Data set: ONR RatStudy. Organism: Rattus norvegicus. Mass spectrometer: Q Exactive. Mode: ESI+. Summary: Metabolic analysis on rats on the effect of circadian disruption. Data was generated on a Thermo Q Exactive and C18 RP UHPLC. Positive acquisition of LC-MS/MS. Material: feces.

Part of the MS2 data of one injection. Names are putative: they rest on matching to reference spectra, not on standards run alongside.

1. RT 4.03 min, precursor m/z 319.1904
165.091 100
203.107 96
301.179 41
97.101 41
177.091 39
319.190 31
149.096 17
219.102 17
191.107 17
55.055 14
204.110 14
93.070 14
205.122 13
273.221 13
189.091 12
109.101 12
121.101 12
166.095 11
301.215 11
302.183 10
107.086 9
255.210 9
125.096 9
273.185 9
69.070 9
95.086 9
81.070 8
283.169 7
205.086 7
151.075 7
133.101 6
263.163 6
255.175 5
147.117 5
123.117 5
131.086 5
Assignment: Ion formula C19H27O4+; adduct and structure open. Estimated probability 1.00.
Annotated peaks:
- 55.055 C4H7+
- 69.070 C5H9+
- 81.070 C6H9+
- 93.070 C7H9+
- 95.086 C7H11+
- 97.101 C7H13+
- 107.086 C8H11+
- 109.101 C8H13+
- 123.117 C9H15+
- 125.096 C8H13O+
- 131.086 C10H11+
- 133.101 C10H13+
- 147.117 C11H15+
- 149.096 C10H13O+
- 151.075 C9H11O2+
- 165.091 C10H13O2+
- 177.091 C11H13O2+
- 189.091 C12H13O2+
- 191.107 C12H15O2+
- 203.107 C13H15O2+
- 205.086 C12H13O3+
- 205.122 C13H17O2+
- 219.102 C13H15O3+
- 255.175 C18H23O+ (CH2O2 + H2O lost)
- 263.163 C16H23O3+ (C3H4O lost)
- 273.185 C18H25O2+ (CH2O2 lost)
- 283.169 C19H23O2+ (2 H2O lost)
- 301.179 C19H25O3+ (H2O lost)
- 319.190 C19H27O4+ (precursor)

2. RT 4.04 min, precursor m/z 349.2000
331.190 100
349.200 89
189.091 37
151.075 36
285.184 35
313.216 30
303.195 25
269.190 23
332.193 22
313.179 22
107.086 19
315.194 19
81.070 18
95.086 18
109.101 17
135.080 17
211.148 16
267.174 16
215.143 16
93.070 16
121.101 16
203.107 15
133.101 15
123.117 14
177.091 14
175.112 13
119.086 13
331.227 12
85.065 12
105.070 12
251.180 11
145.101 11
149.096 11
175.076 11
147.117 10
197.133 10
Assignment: Likely formula C20H28O5 ([M+H]+, ion C20H29O5+). Estimated probability 0.82.
Annotated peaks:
- 81.070 C6H9+
- 85.065 C5H9O+
- 93.070 C7H9+
- 95.086 C7H11+
- 105.070 C8H9+
- 107.086 C8H11+
- 109.101 C8H13+
- 119.086 C9H11+
- 123.117 C9H15+
- 133.101 C10H13+
- 135.080 C9H11O+
- 145.101 C11H13+
- 147.117 C11H15+
- 149.096 C10H13O+
- 151.075 C9H11O2+
- 175.076 C11H11O2+
- 175.112 C12H15O+
- 177.091 C11H13O2+
- 189.091 C12H13O2+
- 197.133 C15H17+
- 203.107 C13H15O2+
- 211.148 C16H19+
- 215.143 C15H19O+
- 251.180 C19H23+ (CH6O5 lost)
- 267.174 C19H23O+ (CH6O4 lost)
- 269.190 C19H25O+ (CH4O4 lost)
- 285.184 C19H25O2+ (CH2O2 + H2O lost)
- 303.195 C19H27O3+ (CH2O2 lost)
- 313.179 C20H25O3+ (2 H2O lost)
- 331.190 C20H27O4+ (H2O lost)
- 349.200 C20H29O5+ (precursor)

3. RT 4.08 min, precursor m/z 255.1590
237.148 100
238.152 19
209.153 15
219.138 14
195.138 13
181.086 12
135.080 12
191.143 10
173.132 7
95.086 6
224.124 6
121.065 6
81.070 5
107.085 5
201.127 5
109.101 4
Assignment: Likely formula C14H22O4 ([M+H]+, ion C14H23O4+). Estimated probability 0.95.
Annotated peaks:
- 81.070 C6H9+
- 95.086 C7H11+
- 107.085 C8H11+
- 109.101 C8H13+
- 121.065 C8H9O+
- 135.080 C9H11O+
- 173.132 C13H17+ (CH6O4 lost)
- 181.086 C10H13O3+ (C4H10O lost)
- 191.143 C13H19O+ (CH2O2 + H2O lost)
- 195.138 C12H19O2+ (C2H4O2 lost)
- 201.127 C14H17O+ (3 H2O lost)
- 209.153 C13H21O2+ (CH2O2 lost)
- 219.138 C14H19O2+ (2 H2O lost)
- 237.148 C14H21O3+ (H2O lost)

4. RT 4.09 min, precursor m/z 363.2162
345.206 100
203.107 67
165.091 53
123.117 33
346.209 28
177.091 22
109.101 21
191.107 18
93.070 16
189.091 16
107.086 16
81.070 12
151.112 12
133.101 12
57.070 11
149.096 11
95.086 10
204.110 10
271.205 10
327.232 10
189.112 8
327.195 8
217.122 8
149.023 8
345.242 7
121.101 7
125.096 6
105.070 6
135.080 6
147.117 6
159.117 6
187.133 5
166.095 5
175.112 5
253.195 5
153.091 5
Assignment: Likely formula C21H30O5 ([M+H]+, ion C21H31O5+). Estimated probability 0.80.
Annotated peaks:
- 57.070 C4H9+
- 81.070 C6H9+
- 93.070 C7H9+
- 95.086 C7H11+
- 105.070 C8H9+
- 107.086 C8H11+
- 109.101 C8H13+
- 123.117 C9H15+
- 125.096 C8H13O+
- 133.101 C10H13+
- 135.080 C9H11O+
- 147.117 C11H15+
- 149.023 C8H5O3+
- 149.096 C10H13O+
- 151.112 C10H15O+
- 153.091 C9H13O2+
- 159.117 C12H15+
- 165.091 C10H13O2+
- 175.112 C12H15O+
- 177.091 C11H13O2+
- 187.133 C10H19O3+
- 189.091 C12H13O2+
- 189.112 C9H17O4+
- 191.107 C12H15O2+
- 203.107 C13H15O2+
- 217.122 C14H17O2+
- 253.195 C19H25+
- 271.205 C19H27O+ (C2H4O4 lost)
- 327.195 C21H27O3+ (2 H2O lost)
- 345.206 C21H29O4+ (H2O lost)

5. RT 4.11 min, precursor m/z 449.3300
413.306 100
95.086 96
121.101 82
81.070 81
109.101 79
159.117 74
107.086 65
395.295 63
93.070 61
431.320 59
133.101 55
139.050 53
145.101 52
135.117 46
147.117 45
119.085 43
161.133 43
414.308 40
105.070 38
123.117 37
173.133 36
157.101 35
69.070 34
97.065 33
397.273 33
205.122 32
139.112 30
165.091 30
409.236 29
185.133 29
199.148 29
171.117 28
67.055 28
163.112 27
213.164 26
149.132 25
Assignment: Ion formula C27H45O5+; adduct and structure open. Likely class: Steroids and steroid derivatives. Estimated probability 0.99.
Annotated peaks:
- 67.055 C5H7+
- 69.070 C5H9+
- 81.070 C6H9+
- 93.070 C7H9+
- 95.086 C7H11+
- 97.065 C6H9O+
- 105.070 C8H9+
- 107.086 C8H11+
- 109.101 C8H13+
- 119.085 C9H11+
- 123.117 C9H15+
- 133.101 C10H13+
- 135.117 C10H15+
- 139.112 C9H15O+
- 145.101 C11H13+
- 147.117 C11H15+
- 149.132 C11H17+
- 157.101 C12H13+
- 159.117 C12H15+
- 161.133 C12H17+
- 163.112 C11H15O+
- 165.091 C10H13O2+
- 171.117 C13H15+
- 173.133 C13H17+
- 185.133 C14H17+
- 199.148 C15H19+
- 205.122 C13H17O2+
- 213.164 C16H21+
- 395.295 C27H39O2+ (3 H2O lost)
- 397.273 C26H37O3+ (CH8O2 lost)
- 413.306 C27H41O3+ (2 H2O lost)

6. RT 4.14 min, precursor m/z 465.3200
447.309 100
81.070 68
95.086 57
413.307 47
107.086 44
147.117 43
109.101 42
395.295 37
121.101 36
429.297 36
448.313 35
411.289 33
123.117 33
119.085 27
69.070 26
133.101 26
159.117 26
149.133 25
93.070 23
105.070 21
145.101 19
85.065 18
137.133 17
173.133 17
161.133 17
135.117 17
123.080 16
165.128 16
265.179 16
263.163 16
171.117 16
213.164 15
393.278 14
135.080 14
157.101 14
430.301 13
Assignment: Ion formula C27H45O6+; adduct and structure open. This ion alone may not settle the call. Estimated probability 0.91.
Annotated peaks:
- 69.070 C5H9+
- 81.070 C6H9+
- 85.065 C5H9O+
- 93.070 C7H9+
- 95.086 C7H11+
- 105.070 C8H9+
- 107.086 C8H11+
- 109.101 C8H13+
- 119.085 C9H11+
- 123.080 C8H11O+
- 123.117 C9H15+
- 133.101 C10H13+
- 135.080 C9H11O+
- 135.117 C10H15+
- 137.133 C10H17+
- 145.101 C11H13+
- 147.117 C11H15+
- 149.133 C11H17+
- 157.101 C12H13+
- 159.117 C12H15+
- 161.133 C12H17+
- 165.128 C11H17O+
- 171.117 C13H15+
- 173.133 C13H17+
- 213.164 C16H21+
- 263.163 C16H23O3+
- 265.179 C16H25O3+
- 393.278 C27H37O2+ (H8O4 lost)
- 411.289 C27H39O3+ (3 H2O lost)
- 429.297 C27H41O4+ (2 H2O lost)
- 447.309 C27H43O5+ (H2O lost)

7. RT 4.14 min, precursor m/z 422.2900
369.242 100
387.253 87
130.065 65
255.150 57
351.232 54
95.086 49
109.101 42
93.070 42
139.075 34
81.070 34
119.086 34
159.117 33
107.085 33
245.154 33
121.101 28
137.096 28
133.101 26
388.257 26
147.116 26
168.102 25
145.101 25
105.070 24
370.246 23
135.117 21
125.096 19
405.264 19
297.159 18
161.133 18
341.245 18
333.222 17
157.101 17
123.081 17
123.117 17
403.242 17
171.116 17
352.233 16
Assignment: Ion formula C24H40NO5+; adduct and structure open. Likely class: Steroids and steroid derivatives. Estimated probability 1.00.
Annotated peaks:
- 81.070 C6H9+
- 93.070 C7H9+
- 95.086 C7H11+
- 105.070 C8H9+
- 107.085 C8H11+
- 109.101 C8H13+
- 119.086 C9H11+
- 123.081 C8H11O+
- 123.117 C9H15+
- 125.096 C8H13O+
- 133.101 C10H13+
- 135.117 C10H15+
- 137.096 C9H13O+
- 139.075 C8H11O2+
- 145.101 C11H13+
- 147.116 C11H15+
- 157.101 C12H13+
- 159.117 C12H15+
- 161.133 C12H17+
- 168.102 C9H14NO2+
- 171.116 C13H15+
- 245.154 C16H21O2+
- 297.159 C15H23NO5+•
- 333.222 C24H29O+ (H11NO4 lost)
- 341.245 C23H33O2+ (CH7NO3 lost)
- 351.232 C24H31O2+ (H9NO3 lost)
- 369.242 C24H33O3+ (2 H2O + NH3 lost)
- 387.253 C24H35O4+ (H2O + NH3 lost)
- 405.264 C24H37O5+ (NH3 lost)

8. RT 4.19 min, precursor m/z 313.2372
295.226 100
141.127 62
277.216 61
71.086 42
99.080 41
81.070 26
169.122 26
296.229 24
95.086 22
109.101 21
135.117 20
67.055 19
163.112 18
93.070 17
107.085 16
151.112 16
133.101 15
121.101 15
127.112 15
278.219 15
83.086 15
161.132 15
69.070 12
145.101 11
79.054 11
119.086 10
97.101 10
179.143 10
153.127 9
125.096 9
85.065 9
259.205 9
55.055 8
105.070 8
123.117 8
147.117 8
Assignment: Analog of FA 18:2;O; mass difference +15.9949, +O. (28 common, 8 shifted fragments) Formula C18H32O4, [M+H]+. Likely change: an extra oxygen (hydroxylated or oxidized form). Treat the relationship as a lead only.
Annotated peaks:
- 55.055 C4H7+
- 67.055 C5H7+
- 69.070 C5H9+
- 71.086 C5H11+
- 79.054 C6H7+
- 81.070 C6H9+
- 83.086 C6H11+
- 85.065 C5H9O+
- 93.070 C7H9+
- 95.086 C7H11+
- 97.101 C7H13+
- 99.080 C6H11O+
- 105.070 C8H9+
- 107.085 C8H11+
- 109.101 C8H13+
- 119.086 C9H11+
- 123.117 C9H15+
- 125.096 C8H13O+
- 127.112 C8H15O+
- 133.101 C10H13+
- 135.117 C10H15+
- 145.101 C11H13+
- 147.117 C11H15+
- 151.112 C10H15O+
- 153.127 C10H17O+
- 161.132 C12H17+
- 163.112 C11H15O+
- 169.122 C10H17O2+
- 179.143 C12H19O+
- 259.205 C18H27O+ (3 H2O lost)
- 277.216 C18H29O2+ (2 H2O lost)
- 295.226 C18H31O3+ (H2O lost)

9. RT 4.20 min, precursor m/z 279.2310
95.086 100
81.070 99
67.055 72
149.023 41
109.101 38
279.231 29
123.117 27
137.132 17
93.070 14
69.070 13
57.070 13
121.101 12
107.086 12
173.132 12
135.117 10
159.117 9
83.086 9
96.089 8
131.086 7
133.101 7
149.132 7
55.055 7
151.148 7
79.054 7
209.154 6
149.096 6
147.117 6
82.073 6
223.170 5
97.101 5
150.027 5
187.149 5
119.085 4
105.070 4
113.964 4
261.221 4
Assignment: Ion formula C18H31O2+; adduct and structure open. Likely class: Fatty Acyls. Estimated probability 1.00.
Annotated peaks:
- 55.055 C4H7+
- 57.070 C4H9+
- 67.055 C5H7+
- 69.070 C5H9+
- 79.054 C6H7+
- 81.070 C6H9+
- 83.086 C6H11+
- 93.070 C7H9+
- 95.086 C7H11+
- 97.101 C7H13+
- 105.070 C8H9+
- 107.086 C8H11+
- 109.101 C8H13+
- 119.085 C9H11+
- 123.117 C9H15+
- 131.086 C10H11+
- 133.101 C10H13+
- 135.117 C10H15+
- 137.132 C10H17+
- 147.117 C11H15+
- 149.096 C10H13O+
- 149.132 C11H17+
- 151.148 C11H19+
- 209.154 C13H21O2+ (C5H10 lost)
- 223.170 C14H23O2+ (C4H8 lost)
- 261.221 C18H29O+ (H2O lost)
- 279.231 C18H31O2+ (precursor)

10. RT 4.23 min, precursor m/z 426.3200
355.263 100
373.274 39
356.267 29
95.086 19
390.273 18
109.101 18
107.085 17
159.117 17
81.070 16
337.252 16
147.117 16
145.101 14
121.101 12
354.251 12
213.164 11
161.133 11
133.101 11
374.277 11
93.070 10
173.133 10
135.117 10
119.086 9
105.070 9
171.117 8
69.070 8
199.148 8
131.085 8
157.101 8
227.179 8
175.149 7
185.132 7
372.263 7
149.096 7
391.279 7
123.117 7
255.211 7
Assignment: Level 3: C24H40O5 | [M+NH4]+ | cholic acid or isomer | C12CC(O)CCC1(C)C1CC(O)C3(C)C(C(C)CCC(=O)O)CCC3C1C(O)C2.
Annotated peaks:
- 69.070 C5H9+
- 81.070 C6H9+
- 93.070 C7H9+
- 95.086 C7H11+
- 105.070 C8H9+
- 107.085 C8H11+
- 109.101 C8H13+
- 119.086 C9H11+
- 131.085 C10H11+
- 133.101 C10H13+
- 135.117 C10H15+
- 145.101 C11H13+
- 147.117 C11H15+
- 157.101 C12H13+
- 159.117 C12H15+
- 161.133 C12H17+
- 171.117 C13H15+
- 173.133 C13H17+
- 185.132 C14H17+
- 199.148 C15H19+
- 213.164 C16H21+
- 227.179 C17H23+
- 337.252 C24H33O+ (H11NO4 lost)
- 355.263 C24H35O2+ (H9NO3 lost)
- 373.274 C24H37O3+ (2 H2O + NH3 lost)

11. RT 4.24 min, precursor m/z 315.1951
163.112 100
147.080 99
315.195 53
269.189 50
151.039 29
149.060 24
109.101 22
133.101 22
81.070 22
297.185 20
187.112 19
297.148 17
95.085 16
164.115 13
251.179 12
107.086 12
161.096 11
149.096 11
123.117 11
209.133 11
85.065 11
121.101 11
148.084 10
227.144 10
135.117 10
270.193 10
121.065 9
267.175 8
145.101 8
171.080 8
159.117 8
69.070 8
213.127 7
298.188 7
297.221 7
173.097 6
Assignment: Ion formula C20H27O3+; adduct and structure open. Estimated probability 1.00.
Annotated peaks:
- 69.070 C5H9+
- 81.070 C6H9+
- 85.065 C5H9O+
- 95.085 C7H11+
- 107.086 C8H11+
- 109.101 C8H13+
- 121.065 C8H9O+
- 123.117 C9H15+
- 133.101 C10H13+
- 135.117 C10H15+
- 145.101 C11H13+
- 147.080 C10H11O+
- 149.060 C9H9O2+
- 149.096 C10H13O+
- 151.039 C8H7O3+
- 159.117 C12H15+
- 161.096 C11H13O+
- 163.112 C11H15O+
- 171.080 C12H11O+
- 173.097 C12H13O+
- 187.112 C13H15O+
- 209.133 C16H17+
- 213.127 C15H17O+
- 227.144 C16H19O+ (C4H8O2 lost)
- 251.179 C19H23+ (CH2O2 + H2O lost)
- 267.175 C19H23O+ (CH4O2 lost)
- 269.189 C19H25O+ (CH2O2 lost)
- 297.185 C20H25O2+ (H2O lost)
- 315.195 C20H27O3+ (precursor)

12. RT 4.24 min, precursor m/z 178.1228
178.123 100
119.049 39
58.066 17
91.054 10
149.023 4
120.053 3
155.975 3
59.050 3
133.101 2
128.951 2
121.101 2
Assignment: Ion formula C11H16NO+; adduct and structure open. Estimated probability 1.00.
Possible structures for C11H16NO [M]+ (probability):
- 30% (3-formylphenyl)methyl-trimethylazanium, C[N+](C)(C)Cc1cccc(C=O)c1
- 27% (2-formylphenyl)methyl-trimethylazanium, C[N+](C)(C)Cc1ccccc1C=O
- 16% trimethyl(phenacyl)azanium, C[N+](C)(C)CC(=O)c1ccccc1
- 4% (4-formylphenyl)methyl-trimethylazanium, C[N+](C)(C)Cc1ccc(C=O)cc1
- 23% not listed
Annotated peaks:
- 58.066 C3H8N+
- 59.050 C3H7O+
- 91.054 C7H7+ (C4H9NO lost)
- 119.049 C8H7O+ (C3H9N lost)
- 133.101 C10H13+ (CH3NO lost)
- 178.123 C11H16NO+ (precursor)
